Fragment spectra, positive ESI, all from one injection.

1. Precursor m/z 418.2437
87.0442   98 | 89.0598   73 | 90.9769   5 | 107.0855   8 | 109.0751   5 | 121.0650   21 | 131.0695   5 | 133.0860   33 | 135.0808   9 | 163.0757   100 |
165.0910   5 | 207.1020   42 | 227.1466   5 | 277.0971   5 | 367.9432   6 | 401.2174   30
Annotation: Likely formula C20H32O8 ([M+NH4]+, ion C20H36NO8+). Elutes at 3.7 min.
Assigned peaks: 87.0442 C4H7O2+; 89.0598 C4H9O2+; 107.0855 C8H11+; 121.0650 C8H9O+; 131.0695 C6H11O3+; 133.0860 C6H13O3+; 135.0808 C9H11O+; 163.0757 C10H11O2+; 165.0910 C10H13O2+; 207.1020 C12H15O3+; 401.2174 C20H33O8+ loss of NH3

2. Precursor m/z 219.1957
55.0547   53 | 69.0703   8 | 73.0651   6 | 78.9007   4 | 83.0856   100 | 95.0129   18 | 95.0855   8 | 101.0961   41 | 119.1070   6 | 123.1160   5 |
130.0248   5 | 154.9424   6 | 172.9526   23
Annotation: Ion formula C12H27O3+; adduct and structure open. Elutes at 3.7 min.
Assigned peaks: 55.0547 C4H7+; 69.0703 C5H9+; 73.0651 C4H9O+; 83.0856 C6H11+; 95.0855 C7H11+; 101.0961 C6H13O+; 119.1070 C6H15O2+; 123.1160 C9H15+ loss of C3H12O3

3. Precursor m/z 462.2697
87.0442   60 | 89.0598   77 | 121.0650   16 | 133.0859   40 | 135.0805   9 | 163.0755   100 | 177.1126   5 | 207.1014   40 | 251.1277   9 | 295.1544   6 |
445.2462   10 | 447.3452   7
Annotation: Likely formula C22H36O9 ([M+NH4]+, ion C22H40NO9+). Elutes at 3.7 min.
Assigned peaks: 87.0442 C4H7O2+; 89.0598 C4H9O2+; 121.0650 C8H9O+; 133.0859 C6H13O3+; 135.0805 C9H11O+; 163.0755 C10H11O2+; 177.1126 C8H17O4+; 207.1014 C12H15O3+; 251.1277 C14H19O4+

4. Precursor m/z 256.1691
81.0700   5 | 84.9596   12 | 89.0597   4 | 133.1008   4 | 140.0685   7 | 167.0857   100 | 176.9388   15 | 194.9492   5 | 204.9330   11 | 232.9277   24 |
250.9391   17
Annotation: Ion formula C17H22NO+; adduct and structure open. Elutes at 3.8 min.
Assigned peaks: 81.0700 C6H9+; 133.1008 C10H13+; 167.0857 C13H11+ loss of C4H11NO

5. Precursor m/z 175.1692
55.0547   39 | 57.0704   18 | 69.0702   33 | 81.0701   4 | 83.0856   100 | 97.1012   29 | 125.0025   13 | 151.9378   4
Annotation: Likely formula C10H22O2 ([M+H]+, ion C10H23O2+). Elutes at 3.9 min.
Candidates for C10H22O2 [M+H]+, with the chance of each: 1,10-Decanediol, OCCCCCCCCCCO (0.07); 3,7-dimethyloctane-1,7-diol, CC(CCO)CCCC(C)(C)O (0.04); not listed (0.89)
Assigned peaks: 55.0547 C4H7+; 57.0704 C4H9+; 69.0702 C5H9+; 81.0701 C6H9+ loss of C4H14O2; 83.0856 C6H11+ loss of C4H12O2; 97.1012 C7H13+ loss of C3H10O2

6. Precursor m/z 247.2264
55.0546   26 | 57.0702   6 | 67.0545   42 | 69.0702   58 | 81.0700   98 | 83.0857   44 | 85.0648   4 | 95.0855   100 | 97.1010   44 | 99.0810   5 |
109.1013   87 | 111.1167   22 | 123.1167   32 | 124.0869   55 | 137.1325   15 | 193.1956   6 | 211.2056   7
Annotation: Likely formula C14H30O3 ([M+H]+, ion C14H31O3+). Elutes at 4.0 min.
Candidates for C14H30O3 [M+H]+, with the chance of each: OCCCCCCCC(O)CCCCCCO (in silico) (0.08); tetradecane-1,4,14-triol, OCCCCCCCCCCC(O)CCCO (0.05); OCCCCCCCCC(O)CCCCCO (in silico) (0.04); tetradecane-1,3,14-triol, OCCCCCCCCCCCC(O)CCO (0.04); tetradecane-1,12,13-triol, CC(O)C(O)CCCCCCCCCCCO (0.04); not listed (0.75)
Assigned peaks: 55.0546 C4H7+; 57.0702 C4H9+; 67.0545 C5H7+; 69.0702 C5H9+; 81.0700 C6H9+; 83.0857 C6H11+; 85.0648 C5H9O+; 95.0855 C7H11+; 97.1010 C7H13+; 99.0810 C6H11O+; 109.1013 C8H13+; 111.1167 C8H15+; 123.1167 C9H15+; 193.1956 C14H25+ loss of 3 H2O; 211.2056 C14H27O+ loss of 2 H2O

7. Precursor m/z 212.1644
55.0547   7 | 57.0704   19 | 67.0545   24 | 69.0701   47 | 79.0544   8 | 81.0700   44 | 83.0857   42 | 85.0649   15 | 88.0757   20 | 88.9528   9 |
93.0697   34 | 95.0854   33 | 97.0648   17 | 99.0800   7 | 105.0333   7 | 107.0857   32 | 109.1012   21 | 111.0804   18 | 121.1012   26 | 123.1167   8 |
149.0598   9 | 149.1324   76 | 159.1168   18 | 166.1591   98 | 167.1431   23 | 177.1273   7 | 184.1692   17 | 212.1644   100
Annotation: Ion formula C12H22NO2+; adduct and structure open. Elutes at 4.0 min.
Assigned peaks: 55.0547 C4H7+; 57.0704 C4H9+; 67.0545 C5H7+; 69.0701 C5H9+; 79.0544 C6H7+; 81.0700 C6H9+; 83.0857 C6H11+; 85.0649 C5H9O+; 88.0757 C4H10NO+; 93.0697 C7H9+; 95.0854 C7H11+; 97.0648 C6H9O+; 99.0800 C6H11O+; 105.0333 C7H5O+; 107.0857 C8H11+; 109.1012 C8H13+; 111.0804 C7H11O+; 121.1012 C9H13+ loss of C3H9NO2; 123.1167 C9H15+ loss of C3H7NO2; 149.1324 C11H17+ loss of CH5NO2; 159.1168 C12H15+ loss of 2 H2O + NH3; 166.1591 C11H20N+ loss of CH2O2; 167.1431 C11H19O+ loss of CH3NO; 177.1273 C12H17O+ loss of H2O + NH3; 184.1692 C11H22NO+ loss of CO; 212.1644 C12H22NO2+ (precursor)

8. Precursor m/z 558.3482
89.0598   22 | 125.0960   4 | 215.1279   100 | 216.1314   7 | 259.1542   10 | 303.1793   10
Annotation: Likely formula C25H48O12 ([M+NH4]+, ion C25H52NO12+). Elutes at 4.0 min.
Candidates for C25H48O12 [M+NH4]+, with the chance of each: O=C(O)CCCCCCCC(=O)OCCOCCOCCOCCOCCOCCOCCOCCO (in silico) (0.13); O=C(CCCCCCCC(=O)OCCOCCOCCOCCO)OCCOCCOCCOCCO (in silico) (0.09); not listed (0.78)
Assigned peaks: 89.0598 C4H9O2+; 125.0960 C8H13O+; 215.1279 C11H19O4+; 259.1542 C13H23O5+; 303.1793 C15H27O6+

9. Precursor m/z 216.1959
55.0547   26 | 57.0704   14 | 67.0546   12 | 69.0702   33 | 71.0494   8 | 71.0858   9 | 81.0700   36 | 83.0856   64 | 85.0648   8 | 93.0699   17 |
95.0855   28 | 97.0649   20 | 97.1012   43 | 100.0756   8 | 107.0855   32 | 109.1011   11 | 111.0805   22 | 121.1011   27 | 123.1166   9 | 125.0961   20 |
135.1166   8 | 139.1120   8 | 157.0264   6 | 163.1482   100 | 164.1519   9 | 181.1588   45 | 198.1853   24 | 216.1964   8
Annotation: Ion formula C12H26NO2+; adduct and structure open. Elutes at 4.1 min.
Assigned peaks: 55.0547 C4H7+; 57.0704 C4H9+; 67.0546 C5H7+; 69.0702 C5H9+; 71.0494 C4H7O+; 71.0858 C5H11+; 81.0700 C6H9+; 83.0856 C6H11+; 85.0648 C5H9O+; 93.0699 C7H9+; 95.0855 C7H11+; 97.0649 C6H9O+; 97.1012 C7H13+; 100.0756 C5H10NO+; 107.0855 C8H11+; 109.1011 C8H13+; 111.0805 C7H11O+; 121.1011 C9H13+ loss of C3H13NO2; 123.1166 C9H15+ loss of C3H11NO2; 135.1166 C10H15+ loss of C2H11NO2; 139.1120 C9H15O+ loss of C3H11NO; 163.1482 C12H19+ loss of 2 H2O + NH3; 181.1588 C12H21O+ loss of H2O + NH3; 198.1853 C12H24NO+ loss of H2O; 216.1964 C12H26NO2+ (precursor)

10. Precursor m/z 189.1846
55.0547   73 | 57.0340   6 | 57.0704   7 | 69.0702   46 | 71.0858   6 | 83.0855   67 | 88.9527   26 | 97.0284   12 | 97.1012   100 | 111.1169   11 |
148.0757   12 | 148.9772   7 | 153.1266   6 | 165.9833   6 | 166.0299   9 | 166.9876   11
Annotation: Likely formula C11H24O2 ([M+H]+, ion C11H25O2+). Elutes at 4.4 min.
Assigned peaks: 55.0547 C4H7+; 57.0340 C3H5O+; 57.0704 C4H9+; 69.0702 C5H9+; 71.0858 C5H11+; 83.0855 C6H11+; 97.1012 C7H13+ loss of C4H12O2; 111.1169 C8H15+ loss of C3H10O2

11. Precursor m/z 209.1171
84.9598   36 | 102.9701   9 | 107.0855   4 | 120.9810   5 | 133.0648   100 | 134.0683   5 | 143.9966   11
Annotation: Ion formula C12H17O3+; adduct and structure open. Elutes at 4.5 min.
Assigned peaks: 107.0855 C8H11+; 133.0648 C9H9O+ loss of C3H8O2

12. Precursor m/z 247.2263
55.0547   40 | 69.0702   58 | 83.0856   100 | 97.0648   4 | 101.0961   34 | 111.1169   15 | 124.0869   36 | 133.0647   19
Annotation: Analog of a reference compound (CC(C)(CO)CCCCOCCCCC(C)(C)CO); mass difference -28.0313, -C2H4. Ion C14H31O3+, neutral C14H30O3. The link is tentative. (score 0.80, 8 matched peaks). Elutes at 4.5 min.
Assigned peaks: 55.0547 C4H7+; 69.0702 C5H9+; 83.0856 C6H11+; 101.0961 C6H13O+; 111.1169 C8H15+

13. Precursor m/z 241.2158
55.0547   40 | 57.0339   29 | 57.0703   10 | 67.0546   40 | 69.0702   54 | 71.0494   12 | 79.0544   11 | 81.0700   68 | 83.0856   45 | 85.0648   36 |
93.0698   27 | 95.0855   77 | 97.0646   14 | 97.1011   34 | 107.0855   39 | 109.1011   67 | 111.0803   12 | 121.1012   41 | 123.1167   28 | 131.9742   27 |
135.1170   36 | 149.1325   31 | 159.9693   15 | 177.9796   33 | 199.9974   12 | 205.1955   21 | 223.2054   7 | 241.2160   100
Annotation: Ion formula C15H29O2+; adduct and structure open. Elutes at 4.6 min.
Assigned peaks: 55.0547 C4H7+; 57.0339 C3H5O+; 57.0703 C4H9+; 67.0546 C5H7+; 69.0702 C5H9+; 71.0494 C4H7O+; 79.0544 C6H7+; 81.0700 C6H9+; 83.0856 C6H11+; 85.0648 C5H9O+; 93.0698 C7H9+; 95.0855 C7H11+; 97.0646 C6H9O+; 97.1011 C7H13+; 107.0855 C8H11+; 109.1011 C8H13+; 111.0803 C7H11O+; 121.1012 C9H13+; 123.1167 C9H15+; 205.1955 C15H25+ loss of 2 H2O; 223.2054 C15H27O+ loss of H2O; 241.2160 C15H29O2+ (precursor)

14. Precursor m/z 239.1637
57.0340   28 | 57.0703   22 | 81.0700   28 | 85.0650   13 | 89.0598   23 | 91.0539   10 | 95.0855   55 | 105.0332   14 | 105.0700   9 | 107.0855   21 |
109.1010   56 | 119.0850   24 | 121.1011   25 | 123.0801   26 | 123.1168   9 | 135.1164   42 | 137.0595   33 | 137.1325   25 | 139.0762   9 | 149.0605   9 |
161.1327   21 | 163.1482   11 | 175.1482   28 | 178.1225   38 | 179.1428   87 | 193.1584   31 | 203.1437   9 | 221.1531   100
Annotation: Likely formula C14H22O3 ([M+H]+, ion C14H23O3+). Elutes at 4.6 min.
Candidates for C14H22O3 [M+H]+, with the chance of each: geranyl acetoacetate, CC(=O)CC(=O)OCC=C(C)CCC=C(C)C (0.14); not listed (0.86)
Assigned peaks: 57.0340 C3H5O+; 57.0703 C4H9+; 81.0700 C6H9+; 85.0650 C5H9O+; 91.0539 C7H7+; 95.0855 C7H11+; 105.0332 C7H5O+; 105.0700 C8H9+; 107.0855 C8H11+; 109.1010 C8H13+; 119.0850 C9H11+; 121.1011 C9H13+; 123.0801 C8H11O+; 123.1168 C9H15+; 135.1164 C10H15+; 137.0595 C8H9O2+; 137.1325 C10H17+; 139.0762 C8H11O2+; 161.1327 C12H17+ loss of C2H6O3; 163.1482 C12H19+ loss of C2H4O3; 175.1482 C13H19+ loss of CH2O2 + H2O; 179.1428 C12H19O+ loss of C2H4O2; 193.1584 C13H21O+ loss of CH2O2; 203.1437 C14H19O+ loss of 2 H2O; 221.1531 C14H21O2+ loss of H2O

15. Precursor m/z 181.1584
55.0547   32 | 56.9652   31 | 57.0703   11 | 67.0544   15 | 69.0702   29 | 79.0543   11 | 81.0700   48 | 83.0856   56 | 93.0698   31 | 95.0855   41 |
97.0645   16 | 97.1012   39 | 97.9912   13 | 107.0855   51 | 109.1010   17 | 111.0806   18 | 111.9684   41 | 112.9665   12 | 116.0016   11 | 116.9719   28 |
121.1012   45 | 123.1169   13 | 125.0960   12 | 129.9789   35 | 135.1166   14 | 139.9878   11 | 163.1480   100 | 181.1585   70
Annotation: Ion formula C12H21O+; adduct and structure open. Elutes at 4.7 min.
Assigned peaks: 55.0547 C4H7+; 57.0703 C4H9+; 67.0544 C5H7+; 69.0702 C5H9+; 79.0543 C6H7+; 81.0700 C6H9+; 83.0856 C6H11+ loss of C6H10O; 93.0698 C7H9+ loss of C5H12O; 95.0855 C7H11+ loss of C5H10O; 97.0645 C6H9O+ loss of C6H12; 97.1012 C7H13+ loss of C5H8O; 107.0855 C8H11+ loss of C4H10O; 109.1010 C8H13+ loss of C4H8O; 111.0806 C7H11O+ loss of C5H10; 121.1012 C9H13+ loss of C3H8O; 123.1169 C9H15+ loss of C3H6O; 125.0960 C8H13O+ loss of C4H8; 135.1166 C10H15+ loss of C2H6O; 163.1480 C12H19+ loss of H2O; 181.1585 C12H21O+ (precursor)

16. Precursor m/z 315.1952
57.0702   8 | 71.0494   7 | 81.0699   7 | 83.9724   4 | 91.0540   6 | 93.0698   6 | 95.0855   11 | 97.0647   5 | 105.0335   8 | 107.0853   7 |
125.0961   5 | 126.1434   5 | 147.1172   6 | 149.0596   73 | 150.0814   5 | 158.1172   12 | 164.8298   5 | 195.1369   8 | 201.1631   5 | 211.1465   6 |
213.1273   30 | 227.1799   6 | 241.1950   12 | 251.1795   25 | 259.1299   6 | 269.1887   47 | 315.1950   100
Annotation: Ion formula C20H27O3+; adduct and structure open. Elutes at 4.7 min.
Assigned peaks: 57.0702 C4H9+; 71.0494 C4H7O+; 81.0699 C6H9+; 91.0540 C7H7+; 93.0698 C7H9+; 95.0855 C7H11+; 97.0647 C6H9O+; 105.0335 C7H5O+; 107.0853 C8H11+; 125.0961 C8H13O+; 147.1172 C11H15+; 149.0596 C9H9O2+; 195.1369 C12H19O2+; 201.1631 C15H21+; 213.1273 C15H17O+; 227.1799 C17H23+ loss of C3H4O3; 241.1950 C18H25+ loss of C2H2O3; 251.1795 C19H23+ loss of CH2O2 + H2O; 269.1887 C19H25O+ loss of CH2O2; 315.1950 C20H27O3+ (precursor)

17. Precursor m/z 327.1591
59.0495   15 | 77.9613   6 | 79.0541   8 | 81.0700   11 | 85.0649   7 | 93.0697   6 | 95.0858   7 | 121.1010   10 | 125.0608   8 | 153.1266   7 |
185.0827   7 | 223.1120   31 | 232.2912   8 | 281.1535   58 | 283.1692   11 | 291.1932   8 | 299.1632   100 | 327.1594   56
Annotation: Ion formula C20H23O4+; adduct and structure open. Elutes at 4.8 min.
Assigned peaks: 59.0495 C3H7O+; 79.0541 C6H7+; 81.0700 C6H9+; 85.0649 C5H9O+; 93.0697 C7H9+; 95.0858 C7H11+; 121.1010 C9H13+; 153.1266 C10H17O+; 223.1120 C16H15O+; 281.1535 C19H21O2+ loss of CH2O2; 283.1692 C19H23O2+ loss of CO2; 299.1632 C19H23O3+ loss of CO; 327.1594 C20H23O4+ (precursor)

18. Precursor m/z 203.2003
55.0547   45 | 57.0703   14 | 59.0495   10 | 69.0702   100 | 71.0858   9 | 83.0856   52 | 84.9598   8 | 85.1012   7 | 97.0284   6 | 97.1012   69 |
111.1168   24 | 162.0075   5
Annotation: Likely formula C12H26O2 ([M+H]+, ion C12H27O2+). Elutes at 4.8 min.
Assigned peaks: 55.0547 C4H7+; 57.0703 C4H9+; 59.0495 C3H7O+; 69.0702 C5H9+; 71.0858 C5H11+; 83.0856 C6H11+; 85.1012 C6H13+; 97.1012 C7H13+; 111.1168 C8H15+ loss of C4H12O2

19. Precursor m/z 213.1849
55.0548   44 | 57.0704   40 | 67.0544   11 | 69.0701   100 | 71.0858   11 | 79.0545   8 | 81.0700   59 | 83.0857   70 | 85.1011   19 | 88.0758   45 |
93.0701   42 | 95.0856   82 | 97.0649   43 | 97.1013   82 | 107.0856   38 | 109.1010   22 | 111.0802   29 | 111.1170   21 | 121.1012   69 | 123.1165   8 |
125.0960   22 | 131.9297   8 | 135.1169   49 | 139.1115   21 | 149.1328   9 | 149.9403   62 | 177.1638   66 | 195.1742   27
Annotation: Ion formula C13H25O2+; adduct and structure open. Elutes at 5.0 min.
Candidates, with the chance of each: 13-Hydroxytridecanoic acid, O=C(O)CCCCCCCCCCCCO as [M+H-H2O]+ (0.04); delta-Tridecalactone, CCCCCCCCC1CCCC(=O)O1 as [M+H]+ (0.04); 8-hydroxytridecanoic acid, CCCCCC(O)CCCCCCC(=O)O as [M+H-H2O]+ (0.03); not listed (0.89)
Assigned peaks: 55.0548 C4H7+; 57.0704 C4H9+; 67.0544 C5H7+; 69.0701 C5H9+; 71.0858 C5H11+; 79.0545 C6H7+; 81.0700 C6H9+; 83.0857 C6H11+; 85.1011 C6H13+; 93.0701 C7H9+; 95.0856 C7H11+; 97.0649 C6H9O+; 97.1013 C7H13+; 107.0856 C8H11+; 109.1010 C8H13+; 111.0802 C7H11O+; 111.1170 C8H15+; 123.1165 C9H15+ loss of C4H10O2; 125.0960 C8H13O+ loss of C5H12O; 135.1169 C10H15+ loss of C3H10O2; 139.1115 C9H15O+ loss of C4H10O; 149.1328 C11H17+ loss of C2H8O2; 177.1638 C13H21+ loss of 2 H2O; 195.1742 C13H23O+ loss of H2O

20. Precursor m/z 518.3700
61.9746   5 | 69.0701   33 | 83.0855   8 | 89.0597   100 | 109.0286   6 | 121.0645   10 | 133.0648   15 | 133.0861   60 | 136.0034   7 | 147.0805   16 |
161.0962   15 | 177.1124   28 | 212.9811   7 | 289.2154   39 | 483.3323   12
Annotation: Likely formula C27H48O8 ([M+NH4]+, ion C27H52NO8+). Elutes at 5.1 min.
Assigned peaks: 69.0701 C5H9+; 83.0855 C6H11+; 109.0286 C6H5O2+; 121.0645 C8H9O+; 133.0648 C9H9O+; 147.0805 C10H11O+; 161.0962 C11H13O+; 483.3323 C27H47O7+ loss of H2O + NH3

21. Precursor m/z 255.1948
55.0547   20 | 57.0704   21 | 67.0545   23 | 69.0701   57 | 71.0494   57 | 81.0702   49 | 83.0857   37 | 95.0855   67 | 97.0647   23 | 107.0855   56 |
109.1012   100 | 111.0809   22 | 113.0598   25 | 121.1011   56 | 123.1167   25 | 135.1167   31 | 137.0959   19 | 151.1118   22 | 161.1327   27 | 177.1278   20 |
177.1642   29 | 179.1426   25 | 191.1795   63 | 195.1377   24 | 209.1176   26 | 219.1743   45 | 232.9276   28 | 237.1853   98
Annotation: Ion formula C15H27O3+; adduct and structure open. Elutes at 5.1 min.
Assigned peaks: 55.0547 C4H7+; 57.0704 C4H9+; 67.0545 C5H7+; 69.0701 C5H9+; 71.0494 C4H7O+; 81.0702 C6H9+; 83.0857 C6H11+; 95.0855 C7H11+; 97.0647 C6H9O+; 107.0855 C8H11+; 109.1012 C8H13+; 111.0809 C7H11O+; 113.0598 C6H9O2+; 121.1011 C9H13+; 123.1167 C9H15+; 135.1167 C10H15+; 137.0959 C9H13O+; 151.1118 C10H15O+; 161.1327 C12H17+ loss of C3H10O3; 177.1278 C12H17O+ loss of C3H10O2; 177.1642 C13H21+ loss of C2H6O3; 179.1426 C12H19O+ loss of C3H8O2; 191.1795 C14H23+ loss of CH2O2 + H2O; 195.1377 C12H19O2+ loss of C3H8O; 219.1743 C15H23O+ loss of 2 H2O; 237.1853 C15H25O2+ loss of H2O

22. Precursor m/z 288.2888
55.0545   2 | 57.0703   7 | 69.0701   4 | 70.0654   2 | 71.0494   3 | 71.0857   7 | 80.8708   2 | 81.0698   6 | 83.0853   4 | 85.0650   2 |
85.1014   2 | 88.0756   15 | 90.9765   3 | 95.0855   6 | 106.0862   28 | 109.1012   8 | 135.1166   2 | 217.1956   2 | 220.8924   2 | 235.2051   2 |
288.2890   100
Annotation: Ion formula C17H38NO2+; adduct and structure open. Class: Fatty Acyls. Elutes at 5.1 min.
Assigned peaks: 55.0545 C4H7+; 57.0703 C4H9+; 69.0701 C5H9+; 71.0494 C4H7O+; 71.0857 C5H11+; 81.0698 C6H9+; 83.0853 C6H11+; 85.0650 C5H9O+; 85.1014 C6H13+; 95.0855 C7H11+; 109.1012 C8H13+; 135.1166 C10H15+; 288.2890 C17H38NO2+ (precursor)

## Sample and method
Organism: Homo sapiens
MS platform: Q Exactive
Preparation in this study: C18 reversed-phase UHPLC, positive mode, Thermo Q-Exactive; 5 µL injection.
This injection: time: 10:00; method: C18 reversed-phase, positive mode, Q Exactive
Title: SEED - - part 1 Jan 2018
